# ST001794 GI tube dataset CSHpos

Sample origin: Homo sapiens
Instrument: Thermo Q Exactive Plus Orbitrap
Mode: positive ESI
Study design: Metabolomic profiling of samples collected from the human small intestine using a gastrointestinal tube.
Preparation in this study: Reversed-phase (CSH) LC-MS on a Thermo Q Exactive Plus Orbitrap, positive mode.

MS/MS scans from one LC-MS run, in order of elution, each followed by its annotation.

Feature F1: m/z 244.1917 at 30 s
81.070 (64, C6H9+ (loss of C7H17NO3)), 83.086 (62, C6H11+ (loss of C7H15NO3)), 95.086 (49, C7H11+ (loss of C6H15NO3)), 97.101 (43, C7H13+ (loss of C6H13NO3)), 107.086 (38), 121.102 (35), 163.149 (122, C12H19+ (loss of CH7NO3)), 173.133 (35), 180.175 (212, C12H22N+ (loss of CH2O2 + H2O)), 181.159 (53, C12H21O+ (loss of CH5NO2)), 198.186 (57, C12H24NO+ (loss of CH2O2)), 226.181 (999, C13H24NO2+ (loss of H2O))
ID: C13H26NO3+; most likely C13H25NO3 as [M+H]+. No structure assigned. Likely class: Fatty Acyls.
Possible structures for C13H25NO3 [M+H]+ (probability): 13-amino-13-oxotridecanoic acid, NC(=O)CCCCCCCCCCCC(=O)O (in silico) 0.21; something else 0.79

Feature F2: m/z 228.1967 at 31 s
71.049 (47, C4H7O+ (loss of C9H19NO)), 79.054 (37), 81.070 (403, C6H9+ (loss of C7H17NO2)), 83.086 (400, C6H11+ (loss of C7H15NO2)), 85.065 (57, C5H9O+ (loss of C8H17NO)), 93.070 (117, C7H9+ (loss of C6H17NO2)), 95.086 (999, C7H11+ (loss of C6H15NO2)), 97.065 (86, C6H9O+ (loss of C7H17NO)), 97.101 (332, C7H13+ (loss of C6H13NO2)), 99.081 (34), 105.070 (50, C8H9+ (loss of C5H17NO2)), 107.086 (68, C8H11+ (loss of C5H15NO2)), 109.102 (662, C8H13+ (loss of C5H13NO2)), 111.081 (107, C7H11O+ (loss of C6H15NO)), 111.117 (57, C8H15+ (loss of C5H11NO2)), 115.076 (31), 119.086 (155, C9H11+ (loss of C4H15NO2)), 121.101 (67, C9H13+ (loss of C4H13NO2)), 123.081 (47, C8H11O+ (loss of C5H15NO)), 123.117 (98, C9H15+ (loss of C4H11NO2)), 125.097 (38), 129.091 (38), 133.102 (184, C10H13+ (loss of C3H13NO2)), 135.117 (60, C10H15+ (loss of C3H11NO2)), 137.097 (81), 147.117 (110, C11H15+ (loss of C2H11NO2)), 149.133 (65, C11H17+ (loss of C2H9NO2)), 151.112 (54, C10H15O+ (loss of C3H11NO)), 151.149 (128, C11H19+ (loss of C2H7NO2)), 165.164 (33), 175.149 (793, C13H19+ (loss of 2 H2O + NH3)), 193.159 (387, C13H21O+ (loss of H2O + NH3)), 210.186 (41, C13H24NO+ (loss of H2O)), 211.170 (151, C13H23O2+ (loss of NH3)), 228.197 (203, precursor)
ID: Composition C13H26NO2+; not identified further.

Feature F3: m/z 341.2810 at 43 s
83.086 (52, C6H11+), 100.112 (316, C6H14N+), 198.186 (707, C12H24NO+ (loss of C7H13NO2)), 216.196 (999, C12H26NO2+ (loss of C7H11NO)), 323.270 (137, C19H35N2O2+ (loss of H2O)), 341.281 (219, precursor)
ID: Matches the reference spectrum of CUDA (internal standard). Formula C19H36N2O3, ion [M+H]+, structure O=C(O)CCCCCCCCCCCN=C(O)NC1CCCCC1. The spectrum does not place double bonds or branches. Class: Fatty Acyls.

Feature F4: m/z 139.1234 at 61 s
70.065 (23, C4H8N+ (loss of C4H7N)), 97.077 (32, C5H9N2+ (loss of C3H6)), 98.097 (103, C6H12N+ (loss of C2H3N)), 111.092 (111, C6H11N2+ (loss of C2H4)), 139.123 (999, precursor)
ID: Composition C8H15N2+; not identified further.

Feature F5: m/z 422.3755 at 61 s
100.112 (417, C6H14N+), 197.202 (162, C12H25N2+), 198.186 (103, C12H24NO+), 241.192 (50, C13H25N2O2+ (loss of C12H23N)), 297.291 (999, C18H37N2O+ (loss of C7H11NO)), 323.271 (429, C19H35N2O2+ (loss of C6H13N)), 422.375 (530, precursor)
ID: C25H48N3O2+; most likely C25H47N3O2 as [M+H]+. No structure assigned.
Possible structures for C25H47N3O2 [M+H]+ (probability): O=C(CCCCCCCCCCCNC(=O)NC1CCCCC1)NC1CCCCC1 (in silico) 0.23; something else 0.77

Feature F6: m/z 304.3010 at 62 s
91.055 (295, C7H7+), 199.229 (12), 212.238 (181, C14H30N+ (loss of C7H8)), 304.301 (999, precursor)
ID: Benzododecinium, CCCCCCCCCCCC[N+](C)(C)Cc1ccccc1 or a close isomer (C21H38N, [M]+). Likely class: Benzene and substituted derivatives.
Possible structures for C21H38N [M]+ (probability): Benzododecinium, CCCCCCCCCCCC[N+](C)(C)Cc1ccccc1 0.97; something else 0.03

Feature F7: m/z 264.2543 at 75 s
71.086 (123, C5H11+ (loss of C9H23NO3)), 85.101 (242, C6H13+ (loss of C8H21NO3)), 89.060 (652), 103.932 (57), 107.071 (999, C4H11O3+ (loss of C10H23N)), 247.228 (353, C14H31O3+ (loss of NH3))
ID: C14H34NO3+; most likely C14H30O3 as [M+NH4]+. No structure assigned.
Possible structures for C14H30O3 [M+NH4]+ (probability): 2-(2-decoxyethoxy)ethanol, CCCCCCCCCCOCCOCCO 0.42; 2-[2-(8-methylnonoxy)ethoxy]ethanol, CC(C)CCCCCCCOCCOCCO 0.05; 2-[2-(3-methylnonoxy)ethoxy]ethanol, CCCCCCC(C)CCOCCOCCO 0.04; 2-[2-(7-methylnonoxy)ethoxy]ethanol, CCC(C)CCCCCCOCCOCCO 0.03; something else 0.46

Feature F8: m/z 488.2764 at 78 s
120.966 (74), 195.004 (84, C3H9NaO6P+), 325.274 (202, C20H37O3+ (loss of C2H7NNaO4P)), 427.223 (196, C20H37NaO6P+ (loss of C2H7NO)), 445.234 (999, C20H39NaO7P+ (loss of C2H5N)), 488.276 (327, precursor)
ID: C22H44NNaO7P+; most likely C22H44NO7P as [M+Na]+. No structure assigned. Likely class: Glycerophospholipids.

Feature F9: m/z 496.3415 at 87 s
86.097 (131, C5H12N+), 99.919 (31), 104.107 (745, C5H14NO+), 184.074 (999, C5H15NO4P+), 391.903 (31), 478.332 (65, C24H49NO6P+ (loss of H2O)), 496.342 (331, precursor)
ID: Fragments are those of a lysophosphatidylcholine. Mass fits LPC 16:0, C24H50NO7P, as [M+H]+.

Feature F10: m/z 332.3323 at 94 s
91.055 (299, C7H7+), 240.269 (199, C16H34N+ (loss of C7H8)), 332.332 (999, precursor)
ID: Benzyl-dimethyl-tetradecylammonium, CCCCCCCCCCCCCC[N+](C)(C)Cc1ccccc1 or a close isomer (C23H42N, [M]+).
Possible structures for C23H42N [M]+ (probability): Benzyl-dimethyl-tetradecylammonium, CCCCCCCCCCCCCC[N+](C)(C)Cc1ccccc1 0.97; something else 0.03

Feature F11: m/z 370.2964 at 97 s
71.086 (368, C5H11+), 85.101 (278, C6H13+), 89.060 (260), 90.977 (37), 121.065 (548, C8H9O+), 133.086 (144), 139.076 (38), 165.092 (394, C10H13O2+), 209.118 (37), 227.129 (999, C12H19O4+ (loss of C9H21N))
ID: C21H40NO4+; most likely C21H36O4 as [M+NH4]+. No structure assigned. Likely class: Phenol ethers.
Possible structures for C21H36O4 [M+NH4]+ (probability): CCCCCCC(C)(C)c1ccc(OCCOCCOCCO)cc1 0.29; something else 0.71

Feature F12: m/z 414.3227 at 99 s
71.086 (272, C5H11+), 80.948 (41), 85.101 (211, C6H13+), 89.060 (411), 121.065 (473, C8H9O+), 133.086 (189), 165.091 (332, C10H13O2+), 209.117 (95, C12H17O3+), 247.206 (44), 271.155 (999, C14H23O5+ (loss of C9H21N)), 291.233 (35), 397.293 (152)
ID: Composition C23H44NO5+; not identified further.

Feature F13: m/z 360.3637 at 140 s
80.948 (15), 91.054 (266, C7H7+), 97.984 (12), 201.763 (13), 268.301 (186, C18H38N+ (loss of C7H8)), 360.364 (999, precursor)
ID: Cetalkonium, CCCCCCCCCCCCCCCC[N+](C)(C)Cc1ccccc1 or a close isomer (C25H46N, [M]+). Likely class: Benzene and substituted derivatives.
Possible structures for C25H46N [M]+ (probability): Cetalkonium, CCCCCCCCCCCCCCCC[N+](C)(C)Cc1ccccc1 0.92; something else 0.08

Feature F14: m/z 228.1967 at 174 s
71.049 (44, C4H7O+ (loss of C9H19NO)), 79.054 (39), 81.070 (436, C6H9+ (loss of C7H17NO2)), 83.086 (437, C6H11+ (loss of C7H15NO2)), 85.065 (70, C5H9O+ (loss of C8H17NO)), 91.054 (42, C7H7+ (loss of C6H19NO2)), 93.070 (120, C7H9+ (loss of C6H17NO2)), 95.086 (999, C7H11+ (loss of C6H15NO2)), 97.065 (100, C6H9O+ (loss of C7H17NO)), 97.101 (335, C7H13+ (loss of C6H13NO2)), 105.070 (48, C8H9+ (loss of C5H17NO2)), 107.086 (65, C8H11+ (loss of C5H15NO2)), 109.101 (655, C8H13+ (loss of C5H13NO2)), 111.081 (121, C7H11O+ (loss of C6H15NO)), 111.117 (53, C8H15+ (loss of C5H11NO2)), 115.076 (34), 119.086 (143, C9H11+ (loss of C4H15NO2)), 121.101 (65, C9H13+ (loss of C4H13NO2)), 123.081 (51, C8H11O+ (loss of C5H15NO)), 123.117 (87, C9H15+ (loss of C4H11NO2)), 125.096 (35), 129.091 (48, C7H13O2+ (loss of C6H13N)), 133.102 (179, C10H13+ (loss of C3H13NO2)), 135.117 (81, C10H15+ (loss of C3H11NO2)), 137.097 (86), 141.091 (38), 147.117 (109, C11H15+ (loss of C2H11NO2)), 149.133 (75, C11H17+ (loss of C2H9NO2)), 151.112 (45, C10H15O+ (loss of C3H11NO)), 151.148 (139, C11H19+ (loss of C2H7NO2)), 175.149 (708, C13H19+ (loss of 2 H2O + NH3)), 193.159 (393, C13H21O+ (loss of H2O + NH3)), 210.186 (42, C13H24NO+ (loss of H2O)), 211.170 (144, C13H23O2+ (loss of NH3)), 211.190 (36), 228.197 (192, precursor)
ID: Composition C13H26NO2+; not identified further.

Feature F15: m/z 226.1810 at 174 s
79.055 (167, C6H7+ (loss of C7H17NO2)), 81.070 (869, C6H9+ (loss of C7H15NO2)), 83.049 (63, C5H7O+ (loss of C8H17NO)), 83.086 (178, C6H11+ (loss of C7H13NO2)), 85.065 (72, C5H9O+ (loss of C8H15NO)), 91.054 (104, C7H7+ (loss of C6H17NO2)), 93.070 (356, C7H9+ (loss of C6H15NO2)), 95.086 (799, C7H11+ (loss of C6H13NO2)), 97.065 (125, C6H9O+ (loss of C7H15NO)), 97.101 (94, C7H13+ (loss of C6H11NO2)), 105.070 (64, C8H9+ (loss of C5H15NO2)), 107.086 (559, C8H11+ (loss of C5H13NO2)), 109.065 (57), 109.101 (150, C8H13+ (loss of C5H11NO2)), 111.081 (125, C7H11O+ (loss of C6H13NO)), 114.092 (55, C6H12NO+ (loss of C7H12O)), 117.070 (64, C9H9+ (loss of C4H15NO2)), 121.101 (233, C9H13+ (loss of C4H11NO2)), 125.096 (58, C8H13O+ (loss of C5H11NO)), 131.086 (358, C10H11+ (loss of C3H13NO2)), 135.117 (72, C10H15+ (loss of C3H9NO2)), 145.102 (80, C11H13+ (loss of C2H11NO2)), 147.118 (186, C11H15+ (loss of C2H9NO2)), 149.133 (244, C11H17+ (loss of C2H7NO2)), 163.149 (387, C12H19+ (loss of CH5NO2)), 173.133 (999, C13H17+ (loss of 2 H2O + NH3)), 180.175 (123, C12H22N+ (loss of CH2O2)), 191.144 (319, C13H19O+ (loss of H2O + NH3)), 197.031 (83), 208.170 (83, C13H22NO+ (loss of H2O)), 209.154 (377, C13H21O2+ (loss of NH3)), 226.181 (562, precursor)
ID: Level 3: related to the [M+H-H2O]+ ion of Brassylic acid, O=C(O)CCCCCCCCCCCC(=O)O, with +HN -O (-0.9840 Da). That gives C13H24NO2+. Reads as O replaced by NH (such as acid to amide). The link is tentative.

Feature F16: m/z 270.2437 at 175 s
71.049 (37), 81.070 (290, C6H9+ (loss of C10H23NO2)), 83.086 (341, C6H11+ (loss of C10H21NO2)), 85.065 (33), 93.070 (75, C7H9+ (loss of C9H23NO2)), 95.086 (733, C7H11+ (loss of C9H21NO2)), 97.065 (66, C6H9O+ (loss of C10H23NO)), 97.102 (253, C7H13+ (loss of C9H19NO2)), 99.081 (33), 109.102 (522, C8H13+ (loss of C8H19NO2)), 111.081 (133, C7H11O+ (loss of C9H21NO)), 115.075 (35), 119.086 (116, C9H11+ (loss of C7H21NO2)), 123.117 (65, C9H15+ (loss of C7H17NO2)), 129.091 (32), 133.102 (144, C10H13+ (loss of C6H19NO2)), 135.117 (77, C10H15+ (loss of C6H17NO2)), 137.096 (101, C9H13O+ (loss of C7H19NO)), 147.117 (89, C11H15+ (loss of C5H17NO2)), 149.133 (42), 151.112 (31), 151.149 (98, C11H19+ (loss of C5H13NO2)), 175.149 (910, C13H19+ (loss of C3H13NO2)), 193.159 (601, C13H21O+ (loss of C3H11NO)), 196.926 (119), 211.170 (303, C13H23O2+ (loss of C3H9N)), 228.197 (999, C13H26NO2+ (loss of C3H6)), 229.180 (174)
ID: Composition C16H32NO2+; not identified further.

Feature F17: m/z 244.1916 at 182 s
71.086 (68, C5H11+ (loss of C8H15NO3)), 79.055 (66, C6H7+ (loss of C7H19NO3)), 81.070 (434, C6H9+ (loss of C7H17NO3)), 83.086 (616, C6H11+ (loss of C7H15NO3)), 85.065 (93, C5H9O+ (loss of C8H17NO2)), 93.070 (94, C7H9+ (loss of C6H17NO3)), 95.086 (287, C7H11+ (loss of C6H15NO3)), 97.065 (97, C6H9O+ (loss of C7H17NO2)), 97.102 (616, C7H13+ (loss of C6H13NO3)), 99.081 (50, C6H11O+ (loss of C7H15NO2)), 107.086 (237, C8H11+ (loss of C5H15NO3)), 107.967 (84), 109.102 (84, C8H13+ (loss of C5H13NO3)), 111.081 (142, C7H11O+ (loss of C6H15NO2)), 111.117 (80, C8H15+ (loss of C5H11NO3)), 121.102 (289, C9H13+ (loss of C4H13NO3)), 125.097 (84, C8H13O+ (loss of C5H13NO2)), 135.117 (51, C10H15+ (loss of C3H11NO3)), 163.149 (999, C12H19+ (loss of CH7NO3)), 181.159 (896, C12H21O+ (loss of CH5NO2)), 198.013 (47), 198.187 (118, C12H24NO+ (loss of CH2O2)), 209.155 (58, C13H21O2+ (loss of H2O + NH3)), 226.181 (162, C13H24NO2+ (loss of H2O)), 227.166 (50, C13H23O3+ (loss of NH3)), 244.192 (230, precursor)
ID: Composition C13H26NO3+; not identified further.

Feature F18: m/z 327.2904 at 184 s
71.086 (206, C5H11+), 81.070 (76, C6H9+), 83.086 (66, C6H11+), 85.101 (157, C6H13+), 89.060 (18), 95.086 (135, C7H11+), 97.102 (66, C7H13+), 103.075 (21, C5H11O2+), 109.102 (69, C8H13+), 111.117 (16, C8H15+), 123.117 (32, C9H15+), 137.133 (8), 253.253 (30, C17H33O+ (loss of C3H6O2)), 271.264 (65, C17H35O2+ (loss of C3H4O)), 327.290 (999, precursor)
ID: Composition C20H39O3+; not identified further. Likely class: Glycerolipids.
